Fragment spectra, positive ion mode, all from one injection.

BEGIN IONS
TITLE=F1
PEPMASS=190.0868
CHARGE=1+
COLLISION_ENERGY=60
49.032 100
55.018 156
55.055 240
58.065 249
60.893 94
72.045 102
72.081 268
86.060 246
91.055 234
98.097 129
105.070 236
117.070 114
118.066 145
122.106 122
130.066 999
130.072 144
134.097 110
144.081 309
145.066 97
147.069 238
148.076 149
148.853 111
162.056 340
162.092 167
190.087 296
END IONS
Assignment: Ion C11H12NO2+, likely [M+H]+ of C11H11NO2; structure open.
Peak formulas, by exact mass: 190.087 = C11H12NO2+ (precursor) | 162.092 = C10H12NO+ (loss of CO) | 162.056 = C9H8NO2+ (loss of C2H4) | 148.076 = C9H10NO+ (loss of C2H2O) | 147.069 = C9H9NO+• | 145.066 = C10H9O+ (loss of CH3NO) | 144.081 = C10H10N+ (loss of CH2O2) | 134.097 = C9H12N+ (loss of C2O2) | 130.066 = C9H8N+ (loss of C2H4O2) | 118.066 = C8H8N+ (loss of C3H4O2) | 117.070 = C9H9+ (loss of C2H3NO2) | 105.070 = C8H9+ (loss of C3H3NO2) | 91.055 = C7H7+ (loss of C4H5NO2) | 86.060 = C4H8NO+ | 72.045 = C3H6NO+ | 58.065 = C3H8N+ | 55.055 = C4H7+ | 55.018 = C3H3O+
Candidates for C11H11NO2 [M+H]+, with the chance of each: 0.08 1H-indol-3-ylmethyl acetate, CC(=O)OCc1c[nH]c2ccccc12 (in silico) | 0.05 Indole-3-propionic acid, O=C(O)CCc1c[nH]c2ccccc12 | 0.87 none of these

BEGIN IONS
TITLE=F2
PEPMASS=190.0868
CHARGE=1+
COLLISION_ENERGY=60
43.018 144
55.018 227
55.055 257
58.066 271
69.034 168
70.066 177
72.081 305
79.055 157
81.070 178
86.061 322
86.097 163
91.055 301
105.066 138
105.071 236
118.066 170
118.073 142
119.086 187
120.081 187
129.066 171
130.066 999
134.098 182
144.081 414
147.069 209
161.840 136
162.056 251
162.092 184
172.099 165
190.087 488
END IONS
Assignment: Ion C11H12NO2+, likely [M+H]+ of C11H11NO2; structure open.
Peak formulas, by exact mass: 190.087 = C11H12NO2+ (precursor) | 162.092 = C10H12NO+ (loss of CO) | 162.056 = C9H8NO2+ (loss of C2H4) | 147.069 = C9H9NO+• | 144.081 = C10H10N+ (loss of CH2O2) | 134.098 = C9H12N+ (loss of C2O2) | 130.066 = C9H8N+ (loss of C2H4O2) | 120.081 = C8H10N+ (loss of C3H2O2) | 119.086 = C9H11+ (loss of C2HNO2) | 118.066 = C8H8N+ (loss of C3H4O2) | 105.071 = C8H9+ (loss of C3H3NO2) | 91.055 = C7H7+ (loss of C4H5NO2) | 86.061 = C4H8NO+ | 81.070 = C6H9+ | 79.055 = C6H7+ | 70.066 = C4H8N+ | 69.034 = C4H5O+ | 58.066 = C3H8N+ | 55.055 = C4H7+ | 55.018 = C3H3O+ | 43.018 = C2H3O+

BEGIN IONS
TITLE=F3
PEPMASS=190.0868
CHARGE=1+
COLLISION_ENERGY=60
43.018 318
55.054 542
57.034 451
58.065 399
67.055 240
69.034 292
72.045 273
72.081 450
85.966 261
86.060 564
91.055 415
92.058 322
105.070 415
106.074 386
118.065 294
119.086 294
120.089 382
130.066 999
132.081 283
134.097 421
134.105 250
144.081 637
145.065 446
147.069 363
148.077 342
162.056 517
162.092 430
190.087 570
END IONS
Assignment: Ion C11H12NO2+, likely [M+H]+ of C11H11NO2; structure open.
Peak formulas, by exact mass: 190.087 = C11H12NO2+ (precursor) | 162.092 = C10H12NO+ (loss of CO) | 162.056 = C9H8NO2+ (loss of C2H4) | 148.077 = C9H10NO+ (loss of C2H2O) | 147.069 = C9H9NO+• | 145.065 = C10H9O+ (loss of CH3NO) | 144.081 = C10H10N+ (loss of CH2O2) | 134.097 = C9H12N+ (loss of C2O2) | 132.081 = C9H10N+ (loss of C2H2O2) | 130.066 = C9H8N+ (loss of C2H4O2) | 119.086 = C9H11+ (loss of C2HNO2) | 118.065 = C8H8N+ (loss of C3H4O2) | 105.070 = C8H9+ (loss of C3H3NO2) | 91.055 = C7H7+ (loss of C4H5NO2) | 86.060 = C4H8NO+ | 72.045 = C3H6NO+ | 69.034 = C4H5O+ | 67.055 = C5H7+ | 58.065 = C3H8N+ | 57.034 = C3H5O+ | 55.054 = C4H7+ | 43.018 = C2H3O+

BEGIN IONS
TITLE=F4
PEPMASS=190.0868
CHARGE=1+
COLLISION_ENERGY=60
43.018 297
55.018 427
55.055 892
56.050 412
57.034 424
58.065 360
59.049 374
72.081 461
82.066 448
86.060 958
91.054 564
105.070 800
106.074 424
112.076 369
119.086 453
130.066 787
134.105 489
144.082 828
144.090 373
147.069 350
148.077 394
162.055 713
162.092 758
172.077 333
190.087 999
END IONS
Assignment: Composition C11H12NO2+; not identified further.
Peak formulas, by exact mass: 190.087 = C11H12NO2+ (precursor) | 172.077 = C11H10NO+ (loss of H2O) | 162.092 = C10H12NO+ (loss of CO) | 162.055 = C9H8NO2+ (loss of C2H4) | 148.077 = C9H10NO+ (loss of C2H2O) | 147.069 = C9H9NO+• | 144.082 = C10H10N+ (loss of CH2O2) | 130.066 = C9H8N+ (loss of C2H4O2) | 119.086 = C9H11+ (loss of C2HNO2) | 105.070 = C8H9+ (loss of C3H3NO2) | 91.054 = C7H7+ (loss of C4H5NO2) | 86.060 = C4H8NO+ | 82.066 = C5H8N+ | 59.049 = C3H7O+ | 58.065 = C3H8N+ | 57.034 = C3H5O+ | 56.050 = C3H6N+ | 55.055 = C4H7+ | 55.018 = C3H3O+ | 43.018 = C2H3O+

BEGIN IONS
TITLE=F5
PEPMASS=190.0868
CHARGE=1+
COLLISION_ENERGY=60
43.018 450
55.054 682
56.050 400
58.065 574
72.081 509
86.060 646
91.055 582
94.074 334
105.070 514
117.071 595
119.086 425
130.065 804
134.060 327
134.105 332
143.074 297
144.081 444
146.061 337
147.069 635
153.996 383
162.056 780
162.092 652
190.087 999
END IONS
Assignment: Composition C11H12NO2+; not identified further.
Peak formulas, by exact mass: 190.087 = C11H12NO2+ (precursor) | 162.092 = C10H12NO+ (loss of CO) | 162.056 = C9H8NO2+ (loss of C2H4) | 147.069 = C9H9NO+• | 146.061 = C9H8NO+ (loss of C2H4O) | 144.081 = C10H10N+ (loss of CH2O2) | 143.074 = C10H9N+• | 134.060 = C8H8NO+ (loss of C3H4O) | 130.065 = C9H8N+ (loss of C2H4O2) | 119.086 = C9H11+ (loss of C2HNO2) | 117.071 = C9H9+ (loss of C2H3NO2) | 105.070 = C8H9+ (loss of C3H3NO2) | 91.055 = C7H7+ (loss of C4H5NO2) | 86.060 = C4H8NO+ | 58.065 = C3H8N+ | 56.050 = C3H6N+ | 55.054 = C4H7+ | 43.018 = C2H3O+

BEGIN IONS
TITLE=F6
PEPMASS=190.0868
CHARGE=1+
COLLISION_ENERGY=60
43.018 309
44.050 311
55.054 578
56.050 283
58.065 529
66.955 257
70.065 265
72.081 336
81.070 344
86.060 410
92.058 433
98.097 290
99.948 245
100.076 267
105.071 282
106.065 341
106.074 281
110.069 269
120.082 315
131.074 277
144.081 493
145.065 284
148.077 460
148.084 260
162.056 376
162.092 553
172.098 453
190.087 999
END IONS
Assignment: Composition C11H12NO2+; not identified further.
Peak formulas, by exact mass: 190.087 = C11H12NO2+ (precursor) | 162.092 = C10H12NO+ (loss of CO) | 162.056 = C9H8NO2+ (loss of C2H4) | 148.077 = C9H10NO+ (loss of C2H2O) | 145.065 = C10H9O+ (loss of CH3NO) | 144.081 = C10H10N+ (loss of CH2O2) | 131.074 = C9H9N+• | 120.082 = C8H10N+ (loss of C3H2O2) | 106.065 = C7H8N+ (loss of C4H4O2) | 105.071 = C8H9+ (loss of C3H3NO2) | 86.060 = C4H8NO+ | 81.070 = C6H9+ | 70.065 = C4H8N+ | 58.065 = C3H8N+ | 56.050 = C3H6N+ | 55.054 = C4H7+ | 44.050 = C2H6N+ | 43.018 = C2H3O+

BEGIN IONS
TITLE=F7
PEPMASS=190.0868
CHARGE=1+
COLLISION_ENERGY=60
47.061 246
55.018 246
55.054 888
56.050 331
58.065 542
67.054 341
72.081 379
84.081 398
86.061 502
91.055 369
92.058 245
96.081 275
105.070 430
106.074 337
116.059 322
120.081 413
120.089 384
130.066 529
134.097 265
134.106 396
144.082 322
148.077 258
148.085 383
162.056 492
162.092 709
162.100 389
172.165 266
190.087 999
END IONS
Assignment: Composition C11H12NO2+; not identified further.
Peak formulas, by exact mass: 190.087 = C11H12NO2+ (precursor) | 162.092 = C10H12NO+ (loss of CO) | 162.056 = C9H8NO2+ (loss of C2H4) | 148.077 = C9H10NO+ (loss of C2H2O) | 144.082 = C10H10N+ (loss of CH2O2) | 134.097 = C9H12N+ (loss of C2O2) | 130.066 = C9H8N+ (loss of C2H4O2) | 120.081 = C8H10N+ (loss of C3H2O2) | 105.070 = C8H9+ (loss of C3H3NO2) | 91.055 = C7H7+ (loss of C4H5NO2) | 86.061 = C4H8NO+ | 67.054 = C5H7+ | 58.065 = C3H8N+ | 56.050 = C3H6N+ | 55.054 = C4H7+ | 55.018 = C3H3O+
Candidates for C11H11NO2 [M+H]+, with the chance of each: 0.12 Indole-3-propionic acid, O=C(O)CCc1c[nH]c2ccccc12 | 0.88 none of these

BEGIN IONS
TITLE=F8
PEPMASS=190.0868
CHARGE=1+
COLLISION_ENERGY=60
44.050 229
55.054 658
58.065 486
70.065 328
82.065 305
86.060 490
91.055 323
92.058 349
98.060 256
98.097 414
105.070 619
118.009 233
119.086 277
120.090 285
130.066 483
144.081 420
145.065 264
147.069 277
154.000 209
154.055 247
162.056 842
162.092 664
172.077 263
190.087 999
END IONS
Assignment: Tentative composition C11H12NO2+.
Peak formulas, by exact mass: 190.087 = C11H12NO2+ (precursor) | 172.077 = C11H10NO+ (loss of H2O) | 162.092 = C10H12NO+ (loss of CO) | 162.056 = C9H8NO2+ (loss of C2H4) | 147.069 = C9H9NO+• | 145.065 = C10H9O+ (loss of CH3NO) | 144.081 = C10H10N+ (loss of CH2O2) | 130.066 = C9H8N+ (loss of C2H4O2) | 119.086 = C9H11+ (loss of C2HNO2) | 105.070 = C8H9+ (loss of C3H3NO2) | 98.060 = C5H8NO+ (loss of C6H4O) | 91.055 = C7H7+ (loss of C4H5NO2) | 86.060 = C4H8NO+ | 82.065 = C5H8N+ | 70.065 = C4H8N+ | 58.065 = C3H8N+ | 55.054 = C4H7+ | 44.050 = C2H6N+

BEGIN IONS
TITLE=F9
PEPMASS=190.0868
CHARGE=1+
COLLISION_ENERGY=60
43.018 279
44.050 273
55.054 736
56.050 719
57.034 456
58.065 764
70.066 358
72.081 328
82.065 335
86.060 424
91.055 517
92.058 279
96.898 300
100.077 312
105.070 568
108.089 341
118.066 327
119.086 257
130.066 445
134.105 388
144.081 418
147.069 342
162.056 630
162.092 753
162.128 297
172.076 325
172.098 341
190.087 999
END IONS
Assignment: Composition C11H12NO2+; not identified further.
Peak formulas, by exact mass: 190.087 = C11H12NO2+ (precursor) | 172.076 = C11H10NO+ (loss of H2O) | 162.092 = C10H12NO+ (loss of CO) | 162.056 = C9H8NO2+ (loss of C2H4) | 147.069 = C9H9NO+• | 144.081 = C10H10N+ (loss of CH2O2) | 130.066 = C9H8N+ (loss of C2H4O2) | 119.086 = C9H11+ (loss of C2HNO2) | 118.066 = C8H8N+ (loss of C3H4O2) | 105.070 = C8H9+ (loss of C3H3NO2) | 91.055 = C7H7+ (loss of C4H5NO2) | 86.060 = C4H8NO+ | 82.065 = C5H8N+ | 70.066 = C4H8N+ | 58.065 = C3H8N+ | 57.034 = C3H5O+ | 56.050 = C3H6N+ | 55.054 = C4H7+ | 44.050 = C2H6N+ | 43.018 = C2H3O+

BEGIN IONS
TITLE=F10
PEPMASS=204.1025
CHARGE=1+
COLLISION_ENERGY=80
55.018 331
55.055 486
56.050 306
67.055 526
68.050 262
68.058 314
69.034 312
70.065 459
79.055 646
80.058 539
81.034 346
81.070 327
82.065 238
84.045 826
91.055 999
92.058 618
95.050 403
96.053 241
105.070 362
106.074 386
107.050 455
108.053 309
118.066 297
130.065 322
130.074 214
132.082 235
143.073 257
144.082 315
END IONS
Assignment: Composition C12H14NO2+; not identified further.
Peak formulas, by exact mass: 144.082 = C10H10N+ (loss of C2H4O2) | 143.073 = C10H9N+• | 132.082 = C9H10N+ (loss of C3H4O2) | 130.065 = C9H8N+ (loss of C3H6O2) | 118.066 = C8H8N+ (loss of C4H6O2) | 107.050 = C7H7O+ (loss of C5H7NO) | 105.070 = C8H9+ (loss of C4H5NO2) | 95.050 = C6H7O+ | 91.055 = C7H7+ | 84.045 = C4H6NO+ | 82.065 = C5H8N+ | 81.070 = C6H9+ | 81.034 = C5H5O+ | 79.055 = C6H7+ | 70.065 = C4H8N+ | 69.034 = C4H5O+ | 68.050 = C4H6N+ | 67.055 = C5H7+ | 56.050 = C3H6N+ | 55.055 = C4H7+ | 55.018 = C3H3O+

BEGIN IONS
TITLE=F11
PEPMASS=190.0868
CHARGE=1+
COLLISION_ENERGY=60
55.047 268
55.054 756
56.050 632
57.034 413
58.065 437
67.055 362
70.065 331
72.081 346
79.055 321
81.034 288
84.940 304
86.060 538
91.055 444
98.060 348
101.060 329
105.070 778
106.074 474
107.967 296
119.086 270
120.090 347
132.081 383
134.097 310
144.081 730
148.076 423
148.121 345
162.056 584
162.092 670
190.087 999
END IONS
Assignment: Composition C11H12NO2+; not identified further.
Peak formulas, by exact mass: 190.087 = C11H12NO2+ (precursor) | 162.092 = C10H12NO+ (loss of CO) | 162.056 = C9H8NO2+ (loss of C2H4) | 148.076 = C9H10NO+ (loss of C2H2O) | 144.081 = C10H10N+ (loss of CH2O2) | 134.097 = C9H12N+ (loss of C2O2) | 132.081 = C9H10N+ (loss of C2H2O2) | 119.086 = C9H11+ (loss of C2HNO2) | 105.070 = C8H9+ (loss of C3H3NO2) | 101.060 = C5H9O2+ (loss of C6H3N) | 98.060 = C5H8NO+ (loss of C6H4O) | 91.055 = C7H7+ (loss of C4H5NO2) | 86.060 = C4H8NO+ | 81.034 = C5H5O+ | 79.055 = C6H7+ | 70.065 = C4H8N+ | 67.055 = C5H7+ | 58.065 = C3H8N+ | 57.034 = C3H5O+ | 56.050 = C3H6N+ | 55.054 = C4H7+
Candidates for C11H13NO3 [M+H-H2O]+, with the chance of each: 0.12 thurfyl nicotinate, O=C(OCC1CCCO1)c1cccnc1 | 0.88 none of these

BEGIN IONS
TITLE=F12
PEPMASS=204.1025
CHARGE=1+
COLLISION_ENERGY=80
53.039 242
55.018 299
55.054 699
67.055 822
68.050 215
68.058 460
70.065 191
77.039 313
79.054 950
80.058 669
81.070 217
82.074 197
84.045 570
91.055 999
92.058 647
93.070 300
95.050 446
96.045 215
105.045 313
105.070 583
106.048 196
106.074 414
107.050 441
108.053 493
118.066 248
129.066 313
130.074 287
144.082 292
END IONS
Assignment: Composition C12H14NO2+; not identified further.
Peak formulas, by exact mass: 144.082 = C10H10N+ (loss of C2H4O2) | 118.066 = C8H8N+ (loss of C4H6O2) | 107.050 = C7H7O+ (loss of C5H7NO) | 105.070 = C8H9+ (loss of C4H5NO2) | 96.045 = C5H6NO+ | 95.050 = C6H7O+ | 93.070 = C7H9+ | 91.055 = C7H7+ | 84.045 = C4H6NO+ | 81.070 = C6H9+ | 79.054 = C6H7+ | 77.039 = C6H5+ | 70.065 = C4H8N+ | 68.050 = C4H6N+ | 67.055 = C5H7+ | 55.054 = C4H7+ | 55.018 = C3H3O+ | 53.039 = C4H5+

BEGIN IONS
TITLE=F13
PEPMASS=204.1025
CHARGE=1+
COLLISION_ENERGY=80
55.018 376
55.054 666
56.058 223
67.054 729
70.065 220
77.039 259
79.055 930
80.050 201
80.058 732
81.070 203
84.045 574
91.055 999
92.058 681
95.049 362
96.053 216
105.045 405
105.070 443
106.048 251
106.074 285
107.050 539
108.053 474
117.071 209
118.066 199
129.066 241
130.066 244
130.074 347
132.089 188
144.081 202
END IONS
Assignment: Composition C12H14NO2+; not identified further.
Peak formulas, by exact mass: 144.081 = C10H10N+ (loss of C2H4O2) | 130.066 = C9H8N+ (loss of C3H6O2) | 118.066 = C8H8N+ (loss of C4H6O2) | 117.071 = C9H9+ (loss of C3H5NO2) | 107.050 = C7H7O+ (loss of C5H7NO) | 105.070 = C8H9+ (loss of C4H5NO2) | 95.049 = C6H7O+ | 91.055 = C7H7+ | 84.045 = C4H6NO+ | 81.070 = C6H9+ | 80.050 = C5H6N+ | 79.055 = C6H7+ | 77.039 = C6H5+ | 70.065 = C4H8N+ | 67.054 = C5H7+ | 55.054 = C4H7+ | 55.018 = C3H3O+

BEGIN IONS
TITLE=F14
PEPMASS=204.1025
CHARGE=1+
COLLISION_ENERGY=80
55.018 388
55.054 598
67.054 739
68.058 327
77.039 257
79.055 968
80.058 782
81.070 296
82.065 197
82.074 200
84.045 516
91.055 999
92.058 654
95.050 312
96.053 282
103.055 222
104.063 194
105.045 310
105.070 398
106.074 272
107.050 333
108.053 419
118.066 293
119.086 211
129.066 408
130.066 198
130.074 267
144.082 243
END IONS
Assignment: Composition C12H14NO2+; not identified further.
Peak formulas, by exact mass: 144.082 = C10H10N+ (loss of C2H4O2) | 130.066 = C9H8N+ (loss of C3H6O2) | 119.086 = C9H11+ (loss of C3H3NO2) | 118.066 = C8H8N+ (loss of C4H6O2) | 107.050 = C7H7O+ (loss of C5H7NO) | 105.070 = C8H9+ (loss of C4H5NO2) | 104.063 = C8H8+• | 103.055 = C8H7+ | 95.050 = C6H7O+ | 91.055 = C7H7+ | 84.045 = C4H6NO+ | 82.065 = C5H8N+ | 81.070 = C6H9+ | 79.055 = C6H7+ | 77.039 = C6H5+ | 67.054 = C5H7+ | 55.054 = C4H7+ | 55.018 = C3H3O+

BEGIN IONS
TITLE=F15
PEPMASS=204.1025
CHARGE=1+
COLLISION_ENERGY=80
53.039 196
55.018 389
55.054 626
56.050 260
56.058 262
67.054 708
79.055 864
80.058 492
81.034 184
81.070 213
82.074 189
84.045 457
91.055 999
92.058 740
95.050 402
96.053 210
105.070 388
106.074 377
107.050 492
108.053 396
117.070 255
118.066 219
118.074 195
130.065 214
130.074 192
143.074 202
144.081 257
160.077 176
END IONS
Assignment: Composition C12H14NO2+; not identified further.
Peak formulas, by exact mass: 160.077 = C10H10NO+ (loss of C2H4O) | 144.081 = C10H10N+ (loss of C2H4O2) | 143.074 = C10H9N+• | 130.065 = C9H8N+ (loss of C3H6O2) | 118.066 = C8H8N+ (loss of C4H6O2) | 117.070 = C9H9+ (loss of C3H5NO2) | 107.050 = C7H7O+ (loss of C5H7NO) | 105.070 = C8H9+ (loss of C4H5NO2) | 95.050 = C6H7O+ | 91.055 = C7H7+ | 84.045 = C4H6NO+ | 81.070 = C6H9+ | 81.034 = C5H5O+ | 79.055 = C6H7+ | 67.054 = C5H7+ | 56.050 = C3H6N+ | 55.054 = C4H7+ | 55.018 = C3H3O+ | 53.039 = C4H5+

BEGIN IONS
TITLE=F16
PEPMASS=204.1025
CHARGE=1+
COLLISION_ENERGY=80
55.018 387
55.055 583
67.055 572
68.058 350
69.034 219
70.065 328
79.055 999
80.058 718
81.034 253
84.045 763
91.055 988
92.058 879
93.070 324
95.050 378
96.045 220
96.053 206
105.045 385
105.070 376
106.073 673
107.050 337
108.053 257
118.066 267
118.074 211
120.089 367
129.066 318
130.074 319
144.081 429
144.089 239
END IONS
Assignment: Composition C12H14NO2+; not identified further.
Peak formulas, by exact mass: 144.081 = C10H10N+ (loss of C2H4O2) | 118.066 = C8H8N+ (loss of C4H6O2) | 107.050 = C7H7O+ (loss of C5H7NO) | 105.070 = C8H9+ (loss of C4H5NO2) | 96.045 = C5H6NO+ | 95.050 = C6H7O+ | 93.070 = C7H9+ | 91.055 = C7H7+ | 84.045 = C4H6NO+ | 81.034 = C5H5O+ | 79.055 = C6H7+ | 70.065 = C4H8N+ | 69.034 = C4H5O+ | 67.055 = C5H7+ | 55.055 = C4H7+ | 55.018 = C3H3O+

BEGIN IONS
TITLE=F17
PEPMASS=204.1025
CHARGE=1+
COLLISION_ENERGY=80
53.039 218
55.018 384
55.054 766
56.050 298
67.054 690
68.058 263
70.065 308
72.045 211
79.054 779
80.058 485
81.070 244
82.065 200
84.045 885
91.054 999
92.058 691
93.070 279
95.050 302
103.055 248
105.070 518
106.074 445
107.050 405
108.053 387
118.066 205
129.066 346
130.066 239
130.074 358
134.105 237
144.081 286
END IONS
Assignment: Composition C12H14NO2+; not identified further.
Peak formulas, by exact mass: 144.081 = C10H10N+ (loss of C2H4O2) | 130.066 = C9H8N+ (loss of C3H6O2) | 118.066 = C8H8N+ (loss of C4H6O2) | 107.050 = C7H7O+ (loss of C5H7NO) | 105.070 = C8H9+ (loss of C4H5NO2) | 103.055 = C8H7+ | 95.050 = C6H7O+ | 93.070 = C7H9+ | 91.054 = C7H7+ | 84.045 = C4H6NO+ | 82.065 = C5H8N+ | 81.070 = C6H9+ | 79.054 = C6H7+ | 72.045 = C3H6NO+ | 70.065 = C4H8N+ | 67.054 = C5H7+ | 56.050 = C3H6N+ | 55.054 = C4H7+ | 55.018 = C3H3O+ | 53.039 = C4H5+

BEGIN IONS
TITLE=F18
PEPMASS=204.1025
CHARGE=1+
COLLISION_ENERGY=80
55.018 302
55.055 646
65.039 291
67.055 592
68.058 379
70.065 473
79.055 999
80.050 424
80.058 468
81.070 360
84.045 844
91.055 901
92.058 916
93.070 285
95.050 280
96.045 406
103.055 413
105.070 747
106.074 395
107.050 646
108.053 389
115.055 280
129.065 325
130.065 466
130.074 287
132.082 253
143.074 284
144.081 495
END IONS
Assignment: Composition C12H14NO2+; not identified further.
Peak formulas, by exact mass: 144.081 = C10H10N+ (loss of C2H4O2) | 143.074 = C10H9N+• | 132.082 = C9H10N+ (loss of C3H4O2) | 130.065 = C9H8N+ (loss of C3H6O2) | 115.055 = C9H7+ (loss of C3H7NO2) | 107.050 = C7H7O+ (loss of C5H7NO) | 105.070 = C8H9+ (loss of C4H5NO2) | 103.055 = C8H7+ | 96.045 = C5H6NO+ | 95.050 = C6H7O+ | 93.070 = C7H9+ | 91.055 = C7H7+ | 84.045 = C4H6NO+ | 81.070 = C6H9+ | 80.050 = C5H6N+ | 79.055 = C6H7+ | 70.065 = C4H8N+ | 67.055 = C5H7+ | 65.039 = C5H5+ | 55.055 = C4H7+ | 55.018 = C3H3O+

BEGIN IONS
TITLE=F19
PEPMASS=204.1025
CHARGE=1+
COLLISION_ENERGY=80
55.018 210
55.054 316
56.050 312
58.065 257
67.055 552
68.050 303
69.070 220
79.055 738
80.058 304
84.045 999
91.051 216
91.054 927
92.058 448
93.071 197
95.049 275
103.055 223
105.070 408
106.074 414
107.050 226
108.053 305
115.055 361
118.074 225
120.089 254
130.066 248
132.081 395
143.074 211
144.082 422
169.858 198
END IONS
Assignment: Composition C12H14NO2+; not identified further.
Peak formulas, by exact mass: 144.082 = C10H10N+ (loss of C2H4O2) | 143.074 = C10H9N+• | 132.081 = C9H10N+ (loss of C3H4O2) | 130.066 = C9H8N+ (loss of C3H6O2) | 115.055 = C9H7+ (loss of C3H7NO2) | 107.050 = C7H7O+ (loss of C5H7NO) | 105.070 = C8H9+ (loss of C4H5NO2) | 103.055 = C8H7+ | 95.049 = C6H7O+ | 93.071 = C7H9+ | 91.054 = C7H7+ | 84.045 = C4H6NO+ | 79.055 = C6H7+ | 69.070 = C5H9+ | 68.050 = C4H6N+ | 67.055 = C5H7+ | 58.065 = C3H8N+ | 56.050 = C3H6N+ | 55.054 = C4H7+ | 55.018 = C3H3O+

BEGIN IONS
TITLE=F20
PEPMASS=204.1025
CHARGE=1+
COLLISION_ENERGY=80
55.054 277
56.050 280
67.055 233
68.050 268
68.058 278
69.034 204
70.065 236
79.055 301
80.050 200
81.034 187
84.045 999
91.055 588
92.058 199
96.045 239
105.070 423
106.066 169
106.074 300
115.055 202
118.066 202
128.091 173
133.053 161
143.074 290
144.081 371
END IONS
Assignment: Composition C12H14NO2+; not identified further.
Peak formulas, by exact mass: 144.081 = C10H10N+ (loss of C2H4O2) | 143.074 = C10H9N+• | 133.053 = C8H7NO+• | 118.066 = C8H8N+ (loss of C4H6O2) | 115.055 = C9H7+ (loss of C3H7NO2) | 106.066 = C7H8N+ (loss of C5H6O2) | 105.070 = C8H9+ (loss of C4H5NO2) | 96.045 = C5H6NO+ | 91.055 = C7H7+ | 84.045 = C4H6NO+ | 81.034 = C5H5O+ | 80.050 = C5H6N+ | 79.055 = C6H7+ | 70.065 = C4H8N+ | 69.034 = C4H5O+ | 68.050 = C4H6N+ | 67.055 = C5H7+ | 56.050 = C3H6N+ | 55.054 = C4H7+

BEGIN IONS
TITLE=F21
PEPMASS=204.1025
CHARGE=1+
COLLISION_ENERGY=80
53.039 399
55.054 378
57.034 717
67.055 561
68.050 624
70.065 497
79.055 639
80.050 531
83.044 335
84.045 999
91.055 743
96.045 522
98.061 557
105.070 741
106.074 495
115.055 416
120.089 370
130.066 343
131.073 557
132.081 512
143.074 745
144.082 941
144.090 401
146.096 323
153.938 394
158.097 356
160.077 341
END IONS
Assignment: Composition C12H14NO2+; not identified further.
Peak formulas, by exact mass: 160.077 = C10H10NO+ (loss of C2H4O) | 158.097 = C11H12N+ (loss of CH2O2) | 146.096 = C10H12N+ (loss of C2H2O2) | 144.082 = C10H10N+ (loss of C2H4O2) | 143.074 = C10H9N+• | 132.081 = C9H10N+ (loss of C3H4O2) | 131.073 = C9H9N+• | 130.066 = C9H8N+ (loss of C3H6O2) | 115.055 = C9H7+ (loss of C3H7NO2) | 105.070 = C8H9+ (loss of C4H5NO2) | 98.061 = C5H8NO+ | 96.045 = C5H6NO+ | 91.055 = C7H7+ | 84.045 = C4H6NO+ | 80.050 = C5H6N+ | 79.055 = C6H7+ | 70.065 = C4H8N+ | 68.050 = C4H6N+ | 67.055 = C5H7+ | 57.034 = C3H5O+ | 55.054 = C4H7+ | 53.039 = C4H5+

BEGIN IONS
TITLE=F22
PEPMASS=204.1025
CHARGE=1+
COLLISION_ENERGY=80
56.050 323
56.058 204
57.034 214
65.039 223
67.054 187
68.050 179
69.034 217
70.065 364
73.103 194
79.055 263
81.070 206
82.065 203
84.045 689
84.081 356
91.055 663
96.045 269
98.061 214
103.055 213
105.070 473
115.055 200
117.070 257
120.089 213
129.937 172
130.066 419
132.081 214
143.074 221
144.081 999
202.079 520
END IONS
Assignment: Composition C12H14NO2+; not identified further.
Peak formulas, by exact mass: 144.081 = C10H10N+ (loss of C2H4O2) | 143.074 = C10H9N+• | 132.081 = C9H10N+ (loss of C3H4O2) | 130.066 = C9H8N+ (loss of C3H6O2) | 117.070 = C9H9+ (loss of C3H5NO2) | 115.055 = C9H7+ (loss of C3H7NO2) | 105.070 = C8H9+ (loss of C4H5NO2) | 103.055 = C8H7+ | 98.061 = C5H8NO+ | 96.045 = C5H6NO+ | 91.055 = C7H7+ | 84.081 = C5H10N+ | 84.045 = C4H6NO+ | 82.065 = C5H8N+ | 81.070 = C6H9+ | 79.055 = C6H7+ | 70.065 = C4H8N+ | 69.034 = C4H5O+ | 68.050 = C4H6N+ | 67.054 = C5H7+ | 65.039 = C5H5+ | 57.034 = C3H5O+ | 56.050 = C3H6N+

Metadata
MS platform: Thermo Orbitrap Exploris 480
Material: feces
Extract: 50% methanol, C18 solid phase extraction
Clinical group: ME/CFS patient
This injection: chromatography: Reversed phase; CORTECS UPLC T3 (50 x 2.1mm, 1.6um); sample source: Fecal sample; condition: MECFS
Title: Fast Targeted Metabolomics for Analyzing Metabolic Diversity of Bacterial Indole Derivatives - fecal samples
